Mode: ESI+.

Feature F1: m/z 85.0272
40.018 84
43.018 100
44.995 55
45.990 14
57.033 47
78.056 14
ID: Composition C4H5O2+; not identified further. May be an in-source fragment. Confidence 0.95. Elutes at 6.2 min. CE 20.
Assigned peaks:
  m/z 43.018 C2H3O+ loss of C2H2O
  m/z 44.995 CHO2+ loss of C3H4
  m/z 57.033 C3H5O+ loss of CO

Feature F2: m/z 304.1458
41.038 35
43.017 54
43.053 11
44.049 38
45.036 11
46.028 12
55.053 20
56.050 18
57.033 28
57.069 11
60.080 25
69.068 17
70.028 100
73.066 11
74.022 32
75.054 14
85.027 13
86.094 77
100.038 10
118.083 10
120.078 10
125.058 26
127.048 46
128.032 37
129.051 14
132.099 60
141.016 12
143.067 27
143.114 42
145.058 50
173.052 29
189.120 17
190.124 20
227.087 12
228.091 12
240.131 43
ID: C12H22N3O6+; most likely C12H21N3O6 as [M+H]+. No structure assigned. Confidence 0.97. Elutes at 5.8 min. CE 20.
Assigned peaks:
  m/z 41.038 C3H5+
  m/z 43.017 C2H3O+
  m/z 43.053 C3H7+
  m/z 44.049 C2H6N+
  m/z 46.028 CH4NO+
  m/z 55.053 C4H7+
  m/z 56.050 C3H6N+
  m/z 57.033 C3H5O+
  m/z 57.069 C4H9+
  m/z 60.080 C3H10N+
  m/z 69.068 C5H9+
  m/z 70.028 C3H4NO+
  m/z 73.066 C4H9O+
  m/z 74.022 C2H4NO2+
  m/z 75.054 C2H7N2O+
  m/z 85.027 C4H5O2+
  m/z 86.094 C5H12N+
  m/z 100.038 C4H6NO2+
  m/z 120.078 C8H10N+ loss of C4H12N2O6
  m/z 127.048 C5H7N2O2+ loss of C7H15NO4
  m/z 145.058 C5H9N2O3+ loss of C7H13NO3

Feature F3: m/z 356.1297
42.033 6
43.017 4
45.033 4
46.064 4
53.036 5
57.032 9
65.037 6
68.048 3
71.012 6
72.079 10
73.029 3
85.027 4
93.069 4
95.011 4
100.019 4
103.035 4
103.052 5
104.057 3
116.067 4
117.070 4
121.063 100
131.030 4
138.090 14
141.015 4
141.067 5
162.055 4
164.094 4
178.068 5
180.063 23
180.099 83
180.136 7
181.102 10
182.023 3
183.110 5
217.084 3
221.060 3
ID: C16H22NO8+; most likely C16H21NO8 as [M+H]+. No structure assigned. Confidence 0.93. Elutes at 5.8 min. CE 20.
Chance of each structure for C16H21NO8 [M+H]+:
  CC(=O)NCCc1ccc(OC2OC(C(=O)O)C(O)C(O)C2O)cc1 (in silico): 0.21
  something else: 0.79
Assigned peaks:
  m/z 42.033 C2H4N+
  m/z 45.033 C2H5O+
  m/z 53.036 C4H5+
  m/z 57.032 C3H5O+
  m/z 65.037 C5H5+
  m/z 71.012 C3H3O2+
  m/z 72.079 C4H10N+
  m/z 93.069 C7H9+
  m/z 103.052 C8H7+
  m/z 121.063 C8H9O+
  m/z 138.090 C8H12NO+
  m/z 162.055 C9H8NO2+ loss of C7H14O6
  m/z 178.068 C6H12NO5+ loss of C10H10O3
  m/z 180.136 C11H18NO+ loss of C5H4O7

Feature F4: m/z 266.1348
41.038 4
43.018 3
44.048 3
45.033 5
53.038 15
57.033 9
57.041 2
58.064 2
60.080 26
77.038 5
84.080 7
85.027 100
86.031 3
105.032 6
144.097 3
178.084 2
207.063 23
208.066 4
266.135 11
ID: Composition C14H20NO4+; not identified further. Confidence 0.99. Elutes at 6.4 min. CE 20.
Assigned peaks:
  m/z 45.033 C2H5O+
  m/z 53.038 C4H5+
  m/z 57.033 C3H5O+
  m/z 60.080 C3H10N+
  m/z 77.038 C6H5+ loss of C8H15NO4
  m/z 84.080 C5H10N+ loss of C9H10O4
  m/z 85.027 C4H5O2+ loss of C10H15NO2
  m/z 105.032 C7H5O+ loss of C7H15NO3
  m/z 207.063 C11H11O4+ loss of C3H9N
  m/z 266.135 precursor

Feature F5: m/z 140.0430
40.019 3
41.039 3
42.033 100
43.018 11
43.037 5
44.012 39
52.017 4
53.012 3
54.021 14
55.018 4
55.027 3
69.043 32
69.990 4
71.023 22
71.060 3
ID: Composition C5H6N3O2+; not identified further. May be an in-source fragment. Confidence 1.00. Elutes at 5.8 min. CE 20.
Assigned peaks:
  m/z 42.033 C2H4N+ loss of C3H2N2O2
  m/z 43.018 C2H3O+ loss of C3H3N3O
  m/z 44.012 CH2NO+ loss of C4H4N2O
  m/z 52.017 C3H2N+ loss of C2H4N2O2
  m/z 69.043 C3H5N2+ loss of C2HNO2
  m/z 71.023 C2H3N2O+ loss of C3H3NO

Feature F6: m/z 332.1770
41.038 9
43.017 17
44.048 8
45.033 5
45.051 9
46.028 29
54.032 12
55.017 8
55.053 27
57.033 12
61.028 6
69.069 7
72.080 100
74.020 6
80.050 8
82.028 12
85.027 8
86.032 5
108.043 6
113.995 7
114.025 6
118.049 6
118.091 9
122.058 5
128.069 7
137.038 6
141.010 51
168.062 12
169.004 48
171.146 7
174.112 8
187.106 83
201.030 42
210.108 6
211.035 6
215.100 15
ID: C14H26N3O6+; most likely C14H25N3O6 as [M+H]+. No structure assigned. Confidence 0.91. Elutes at 6.0 min. CE 20.
Assigned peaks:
  m/z 41.038 C3H5+
  m/z 43.017 C2H3O+
  m/z 44.048 C2H6N+
  m/z 45.033 C2H5O+
  m/z 46.028 CH4NO+
  m/z 54.032 C3H4N+
  m/z 55.017 C3H3O+
  m/z 55.053 C4H7+
  m/z 57.033 C3H5O+
  m/z 61.028 C2H5O2+
  m/z 69.069 C5H9+
  m/z 72.080 C4H10N+
  m/z 80.050 C5H6N+
  m/z 82.028 C4H4NO+
  m/z 108.043 C6H6NO+
  m/z 118.049 C4H8NO3+
  m/z 122.058 C7H8NO+
  m/z 128.069 C6H10NO2+
  m/z 168.062 C3H10N3O5+ loss of C11H16O
  m/z 171.146 C9H19N2O+ loss of C5H7NO5
  m/z 174.112 C8H16NO3+ loss of C6H10N2O3
  m/z 187.106 C8H15N2O3+ loss of C6H11NO3
  m/z 210.108 C6H16N3O5+ loss of C8H10O
  m/z 215.100 C9H15N2O4+ loss of C5H11NO2

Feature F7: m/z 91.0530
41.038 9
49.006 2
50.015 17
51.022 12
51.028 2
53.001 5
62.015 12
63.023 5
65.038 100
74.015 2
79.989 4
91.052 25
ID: Composition C7H7+; not identified further. Confidence 0.99. Elutes at 5.9 min. CE 20.
Assigned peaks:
  m/z 41.038 C3H5+ loss of C4H2
  m/z 51.022 C4H3+ loss of C3H4
  m/z 63.023 C5H3+ loss of C2H4
  m/z 65.038 C5H5+ loss of C2H2
  m/z 91.052 precursor

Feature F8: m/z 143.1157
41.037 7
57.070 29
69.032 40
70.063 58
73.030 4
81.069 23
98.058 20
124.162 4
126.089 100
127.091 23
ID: Composition C7H15N2O+; not identified further. Confidence 1.00. Elutes at 5.7 min. CE 20.
Assigned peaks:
  m/z 41.037 C3H5+ loss of C4H10N2O
  m/z 57.070 C4H9+ loss of C3H6N2O
  m/z 69.032 C4H5O+ loss of C3H10N2
  m/z 70.063 C4H8N+ loss of C3H7NO
  m/z 81.069 C6H9+ loss of CH6N2O
  m/z 98.058 C5H8NO+ loss of C2H7N
  m/z 126.089 C7H12NO+ loss of NH3

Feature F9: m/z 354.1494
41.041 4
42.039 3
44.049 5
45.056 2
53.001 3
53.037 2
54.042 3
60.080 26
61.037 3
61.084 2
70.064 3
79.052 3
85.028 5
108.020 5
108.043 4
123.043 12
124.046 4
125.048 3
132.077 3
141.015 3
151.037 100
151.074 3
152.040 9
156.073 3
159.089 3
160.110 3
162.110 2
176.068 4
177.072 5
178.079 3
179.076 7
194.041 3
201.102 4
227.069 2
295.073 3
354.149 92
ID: Composition C17H24NO7+; not identified further. Confidence 0.96. Elutes at 6.1 min. CE 20.
Assigned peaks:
  m/z 44.049 C2H6N+
  m/z 60.080 C3H10N+
  m/z 85.028 C4H5O2+
  m/z 108.043 C6H6NO+
  m/z 123.043 C7H7O2+
  m/z 151.037 C8H7O3+
  m/z 354.149 precursor

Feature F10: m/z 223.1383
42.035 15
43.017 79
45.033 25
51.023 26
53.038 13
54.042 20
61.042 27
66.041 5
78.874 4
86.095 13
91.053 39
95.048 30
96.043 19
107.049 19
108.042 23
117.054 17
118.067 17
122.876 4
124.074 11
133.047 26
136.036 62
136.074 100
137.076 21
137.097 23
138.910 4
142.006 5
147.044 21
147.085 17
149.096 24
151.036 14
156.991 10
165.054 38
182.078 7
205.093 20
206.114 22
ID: C10H20N2NaO2+; most likely C10H20N2O2 as [M+Na]+. No structure assigned. Another ion of the same compound would help confirm this. Confidence 0.90. Elutes at 6.3 min. CE 20.
Assigned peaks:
  m/z 42.035 C2H4N+ loss of C8H16NNaO2
  m/z 43.017 C2H3O+ loss of C8H17N2NaO
  m/z 45.033 C2H5O+ loss of C8H15N2NaO
  m/z 51.023 C4H3+ loss of C6H17N2NaO2
  m/z 53.038 C4H5+ loss of C6H15N2NaO2
  m/z 86.095 C5H12N+ loss of C5H8NNaO2
  m/z 107.049 C7H7O+ loss of C3H13N2NaO
  m/z 136.036 C5H7NNaO2+ loss of C5H13N
  m/z 137.097 C9H13O+ loss of CH7N2NaO
  m/z 149.096 C10H13O+ loss of H7N2NaO
  m/z 206.114 C10H17NNaO2+ loss of NH3

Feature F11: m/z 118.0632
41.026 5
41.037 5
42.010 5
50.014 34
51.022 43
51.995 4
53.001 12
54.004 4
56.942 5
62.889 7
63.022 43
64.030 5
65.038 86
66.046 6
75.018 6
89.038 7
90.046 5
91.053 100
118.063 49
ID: Composition C8H8N+; not identified further. Confidence 1.00. Elutes at 5.9 min. CE 20.
Assigned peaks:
  m/z 41.037 C3H5+ loss of C5H3N
  m/z 51.022 C4H3+ loss of C4H5N
  m/z 63.022 C5H3+ loss of C3H5N
  m/z 65.038 C5H5+ loss of C3H3N
  m/z 89.038 C7H5+ loss of CH3N
  m/z 91.053 C7H7+ loss of HCN
  m/z 118.063 precursor

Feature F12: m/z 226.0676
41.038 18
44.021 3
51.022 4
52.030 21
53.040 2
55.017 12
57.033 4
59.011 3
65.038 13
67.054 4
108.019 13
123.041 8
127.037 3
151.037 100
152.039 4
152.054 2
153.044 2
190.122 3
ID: Composition C10H12NO5+; not identified further. Confidence 0.99. Elutes at 6.2 min. CE 20.
Assigned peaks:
  m/z 41.038 C3H5+ loss of C7H7NO5
  m/z 51.022 C4H3+ loss of C6H9NO5
  m/z 55.017 C3H3O+ loss of C7H9NO4
  m/z 57.033 C3H5O+ loss of C7H7NO4
  m/z 65.038 C5H5+ loss of C5H7NO5
  m/z 151.037 C8H7O3+ loss of C2H5NO2

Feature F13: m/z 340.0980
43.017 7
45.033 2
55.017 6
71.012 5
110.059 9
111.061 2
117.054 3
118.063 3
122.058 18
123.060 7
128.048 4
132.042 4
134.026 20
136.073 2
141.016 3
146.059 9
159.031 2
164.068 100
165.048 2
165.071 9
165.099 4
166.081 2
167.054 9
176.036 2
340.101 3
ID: C15H18NO8+; most likely C15H17NO8 as [M+H]+. No structure assigned. Confidence 0.95. Elutes at 6.1 min. CE 20.
Chance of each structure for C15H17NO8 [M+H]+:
  O=C1CCc2cc(OC3OC(C(=O)O)C(O)C(O)C3O)ccc2N1: 0.18
  C=CC(=O)Nc1ccc(OC2OC(C(=O)O)C(O)C(O)C2O)cc1: 0.06
  O=C1CCc2ccc(OC3OC(C(=O)O)C(O)C(O)C3O)cc2N1 (in silico): 0.03
  something else: 0.73
Assigned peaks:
  m/z 43.017 C2H3O+
  m/z 55.017 C3H3O+
  m/z 71.012 C3H3O2+
  m/z 110.059 C6H8NO+
  m/z 122.058 C7H8NO+
  m/z 128.048 C9H6N+
  m/z 146.059 C9H8NO+ loss of C6H10O7
  m/z 164.068 C9H10NO2+ loss of C6H8O6
  m/z 167.054 C5H11O6+ loss of C10H7NO2
  m/z 340.101 precursor

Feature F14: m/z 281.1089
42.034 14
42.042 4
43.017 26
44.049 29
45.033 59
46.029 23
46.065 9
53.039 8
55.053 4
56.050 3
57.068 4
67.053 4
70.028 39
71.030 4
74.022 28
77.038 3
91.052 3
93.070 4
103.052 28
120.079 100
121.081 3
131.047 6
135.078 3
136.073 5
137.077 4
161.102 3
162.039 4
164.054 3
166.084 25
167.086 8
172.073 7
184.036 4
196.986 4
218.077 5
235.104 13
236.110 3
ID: C13H17N2O5+; most likely C13H16N2O5 as [M+H]+. No structure assigned. Confidence 0.96. Elutes at 6.2 min. CE 20.
Chance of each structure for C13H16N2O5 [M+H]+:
  beta-aspartyl-phenylalanine, NC(CC(=O)NC(Cc1ccccc1)C(=O)O)C(=O)O: 0.45
  something else: 0.55
Assigned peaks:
  m/z 42.034 C2H4N+
  m/z 43.017 C2H3O+
  m/z 44.049 C2H6N+
  m/z 45.033 C2H5O+
  m/z 46.029 CH4NO+
  m/z 46.065 C2H8N+
  m/z 53.039 C4H5+
  m/z 55.053 C4H7+
  m/z 57.068 C4H9+
  m/z 70.028 C3H4NO+
  m/z 74.022 C2H4NO2+
  m/z 93.070 C7H9+ loss of C6H8N2O5
  m/z 120.079 C8H10N+ loss of C5H7NO5
  m/z 131.047 C9H7O+ loss of C4H10N2O4
  m/z 166.084 C9H12NO2+ loss of C4H5NO3
  m/z 218.077 C12H12NO3+ loss of CH5NO2
  m/z 235.104 C12H15N2O3+ loss of CH2O2

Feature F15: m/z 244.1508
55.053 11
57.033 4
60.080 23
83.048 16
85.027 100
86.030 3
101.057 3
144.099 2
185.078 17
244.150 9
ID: Composition C12H22NO4+; not identified further. Confidence 0.99. Elutes at 6.0 min. CE 20.
Assigned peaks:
  m/z 55.053 C4H7+ loss of C8H15NO4
  m/z 60.080 C3H10N+ loss of C9H12O4
  m/z 83.048 C5H7O+ loss of C7H15NO3
  m/z 85.027 C4H5O2+ loss of C8H17NO2

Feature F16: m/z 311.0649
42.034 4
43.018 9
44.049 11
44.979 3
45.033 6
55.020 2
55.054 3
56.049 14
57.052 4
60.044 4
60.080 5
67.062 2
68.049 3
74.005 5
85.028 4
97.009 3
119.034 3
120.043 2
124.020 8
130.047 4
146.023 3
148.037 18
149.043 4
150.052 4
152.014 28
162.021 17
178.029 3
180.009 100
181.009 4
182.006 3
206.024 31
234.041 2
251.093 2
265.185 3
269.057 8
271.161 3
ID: C13H15N2O5S+; most likely C13H14N2O5S as [M+H]+. No structure assigned. Confidence 0.95. Elutes at 6.4 min. CE 20.
Assigned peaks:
  m/z 42.034 C2H4N+
  m/z 43.018 C2H3O+
  m/z 44.049 C2H6N+
  m/z 45.033 C2H5O+
  m/z 56.049 C3H6N+
  m/z 60.044 C2H6NO+
  m/z 60.080 C3H10N+
  m/z 74.005 C2H4NS+
  m/z 85.028 C4H5O2+
  m/z 124.020 C6H6NS+ loss of C7H9NO5
  m/z 152.014 C7H6NOS+ loss of C6H9NO4
  m/z 162.021 C5H8NO3S+ loss of C8H7NO2
  m/z 269.057 C11H13N2O4S+ loss of C2H2O

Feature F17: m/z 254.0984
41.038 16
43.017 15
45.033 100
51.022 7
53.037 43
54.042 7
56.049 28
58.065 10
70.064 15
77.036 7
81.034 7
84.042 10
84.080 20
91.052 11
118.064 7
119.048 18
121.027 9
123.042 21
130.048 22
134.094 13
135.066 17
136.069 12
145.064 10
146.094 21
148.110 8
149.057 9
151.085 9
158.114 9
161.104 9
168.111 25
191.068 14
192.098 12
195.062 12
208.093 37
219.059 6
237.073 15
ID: C12H16NO5+; most likely C12H15NO5 as [M+H]+. No structure assigned. Confidence 0.93. Elutes at 5.8 min. CE 20.
Assigned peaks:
  m/z 41.038 C3H5+
  m/z 43.017 C2H3O+
  m/z 45.033 C2H5O+
  m/z 51.022 C4H3+
  m/z 53.037 C4H5+
  m/z 56.049 C3H6N+ loss of C9H10O5
  m/z 58.065 C3H8N+ loss of C9H8O5
  m/z 70.064 C4H8N+ loss of C8H8O5
  m/z 81.034 C5H5O+ loss of C7H11NO4
  m/z 84.042 C4H6NO+ loss of C8H10O4
  m/z 84.080 C5H10N+ loss of C7H6O5
  m/z 91.052 C7H7+ loss of C5H9NO5
  m/z 118.064 C8H8N+ loss of C4H8O5
  m/z 119.048 C8H7O+ loss of C4H9NO4
  m/z 121.027 C7H5O2+ loss of C5H11NO3
  m/z 123.042 C7H7O2+ loss of C5H9NO3
  m/z 130.048 C5H8NO3+ loss of C7H8O2
  m/z 134.094 C9H12N+ loss of C3H4O5
  m/z 145.064 C10H9O+ loss of C2H7NO4
  m/z 148.110 C10H14N+ loss of C2H2O5
  m/z 149.057 C9H9O2+ loss of C3H7NO3
  m/z 191.068 C11H11O3+ loss of CH5NO2
  m/z 195.062 C10H11O4+ loss of C2H5NO
  m/z 208.093 C11H14NO3+ loss of CH2O2
  m/z 237.073 C12H13O5+ loss of NH3

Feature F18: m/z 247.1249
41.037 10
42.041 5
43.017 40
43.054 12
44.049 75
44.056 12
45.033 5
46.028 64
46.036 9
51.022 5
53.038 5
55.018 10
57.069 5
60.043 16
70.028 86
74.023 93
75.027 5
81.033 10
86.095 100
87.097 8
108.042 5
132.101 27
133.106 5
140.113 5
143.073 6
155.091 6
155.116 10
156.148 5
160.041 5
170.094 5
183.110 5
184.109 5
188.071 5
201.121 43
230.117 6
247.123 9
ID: C10H19N2O5+; most likely C10H18N2O5 as [M+H]+. No structure assigned. Confidence 0.97. Elutes at 5.8 min. CE 20.
Chance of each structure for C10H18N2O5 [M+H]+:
  beta-Aspartylleucine, CC(C)CC(NC(=O)CC(N)C(=O)O)C(=O)O: 0.35
  something else: 0.65
Assigned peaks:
  m/z 41.037 C3H5+
  m/z 43.017 C2H3O+
  m/z 43.054 C3H7+
  m/z 44.049 C2H6N+
  m/z 45.033 C2H5O+
  m/z 46.028 CH4NO+
  m/z 51.022 C4H3+ loss of C6H16N2O5
  m/z 53.038 C4H5+ loss of C6H14N2O5
  m/z 55.018 C3H3O+ loss of C7H16N2O4
  m/z 57.069 C4H9+ loss of C6H10N2O5
  m/z 60.043 C2H6NO+ loss of C8H13NO4
  m/z 70.028 C3H4NO+ loss of C7H15NO4
  m/z 74.023 C2H4NO2+ loss of C8H15NO3
  m/z 81.033 C5H5O+ loss of C5H14N2O4
  m/z 86.095 C5H12N+ loss of C5H7NO5
  m/z 108.042 C6H6NO+ loss of C4H13NO4
  m/z 132.101 C6H14NO2+ loss of C4H5NO3
  m/z 155.116 C8H15N2O+ loss of C2H4O4
  m/z 183.110 C9H15N2O2+ loss of CH2O2 + H2O
  m/z 201.121 C9H17N2O3+ loss of CH2O2

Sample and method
Organism or sample type: Homo sapiens
MS platform: Bruker TIMS tof MS
Extract: FASP filtrate
Material: urine
Sample: factor: Metabolite peak Area; sample source: Urine
Dataset: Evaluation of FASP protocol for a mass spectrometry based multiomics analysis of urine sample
